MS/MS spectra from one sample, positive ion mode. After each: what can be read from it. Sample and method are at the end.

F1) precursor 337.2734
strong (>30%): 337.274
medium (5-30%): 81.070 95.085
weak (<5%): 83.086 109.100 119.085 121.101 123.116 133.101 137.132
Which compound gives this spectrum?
The ion is C21H37O3+. Confidence 1.00. RT = 9.0 min.
Peaks:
  81.070: C6H9+
  83.086: C6H11+
  95.085: C7H11+
  109.100: C8H13+
  119.085: C9H11+
  121.101: C9H13+
  123.116: C9H15+
  133.101: C10H13+
  137.132: C10H17+
  337.274: C21H37O3+ precursor

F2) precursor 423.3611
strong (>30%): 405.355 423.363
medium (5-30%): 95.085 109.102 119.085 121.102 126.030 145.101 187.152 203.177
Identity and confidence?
The ion is C30H47O+. Confidence 0.94. RT = 9.3 min.
Peaks:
  95.085: C7H11+
  109.102: C8H13+
  119.085: C9H11+
  121.102: C9H13+
  145.101: C11H13+
  203.177: C15H23+
  405.355: C30H45+ (loss of H2O)
  423.363: C30H47O+ precursor

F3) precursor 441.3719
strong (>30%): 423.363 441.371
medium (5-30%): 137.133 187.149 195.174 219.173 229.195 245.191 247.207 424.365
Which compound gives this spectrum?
Level 3: C30H48O2 | [M+H]+ | Soyaspongenol C or isomer | CC1(C)C=CC2(C)CCC3(C)C(=CCC4C5(C)CCC(O)C(C)(CO)C5CCC43C)C2C1. RT = 8.3 min.
Peaks:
  137.133: C10H17+
  187.149: C14H19+
  219.173: C15H23O+
  229.195: C17H25+
  247.207: C17H27O+
  423.363: C30H47O+ (loss of H2O)

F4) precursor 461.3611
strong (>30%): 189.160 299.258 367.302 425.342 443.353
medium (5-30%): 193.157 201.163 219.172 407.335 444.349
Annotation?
The ion is C29H49O4+. Confidence 0.93. RT = 6.7 min.
Peaks:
  193.157: C13H21O+
  201.163: C15H21+
  219.172: C15H23O+
  299.258: C18H35O3+
  367.302: C26H39O+ (loss of C3H10O3)
  425.342: C29H45O2+ (loss of 2 H2O)
  443.353: C29H47O3+ (loss of H2O)

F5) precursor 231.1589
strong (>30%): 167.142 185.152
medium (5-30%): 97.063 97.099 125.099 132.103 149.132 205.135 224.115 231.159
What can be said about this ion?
Ion C12H23O4+, likely [M+H]+ of C12H22O4; structure open. Confidence 0.95. RT = 4.8 min.
Peaks:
  97.063: C6H9O+
  149.132: C11H17+ (loss of CH6O4)
  167.142: C11H19O+ (loss of CH2O2 + H2O)
  185.152: C11H21O2+ (loss of CH2O2)
  231.159: C12H23O4+ precursor

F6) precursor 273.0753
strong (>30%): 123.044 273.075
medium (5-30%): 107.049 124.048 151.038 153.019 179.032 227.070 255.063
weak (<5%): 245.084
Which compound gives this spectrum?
Ion C15H13O5+, likely [M+H]+ of C15H12O5; structure open. Confidence 0.96. RT = 4.1 min.
Peaks:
  107.049: C7H7O+
  123.044: C7H7O2+
  151.038: C8H7O3+
  153.019: C7H5O4+
  227.070: C14H11O3+ (loss of CH2O2)
  255.063: C15H11O4+ (loss of H2O)
  273.075: C15H13O5+ precursor
Possible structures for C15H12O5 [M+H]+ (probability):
  BIDD:ER0071, O=C1c2c(O)cc(O)cc2OCC1c1ccc(O)cc1 52%
  6-Hydroxydihydrodaidzein, O=C1c2cc(O)c(O)cc2OCC1c1ccc(O)cc1 18%
  8-Hydroxydihydrodaidzein, O=C1c2ccc(O)c(O)c2OCC1c1ccc(O)cc1 5%
  7,8-dihydroxy-3-(4-hydroxyphenyl)-3,4-dihydrochromen-2-one, O=C1Oc2c(ccc(O)c2O)CC1c1ccc(O)cc1 4%
  something else 21%

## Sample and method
Species: Mus musculus
MS platform: maXis
Study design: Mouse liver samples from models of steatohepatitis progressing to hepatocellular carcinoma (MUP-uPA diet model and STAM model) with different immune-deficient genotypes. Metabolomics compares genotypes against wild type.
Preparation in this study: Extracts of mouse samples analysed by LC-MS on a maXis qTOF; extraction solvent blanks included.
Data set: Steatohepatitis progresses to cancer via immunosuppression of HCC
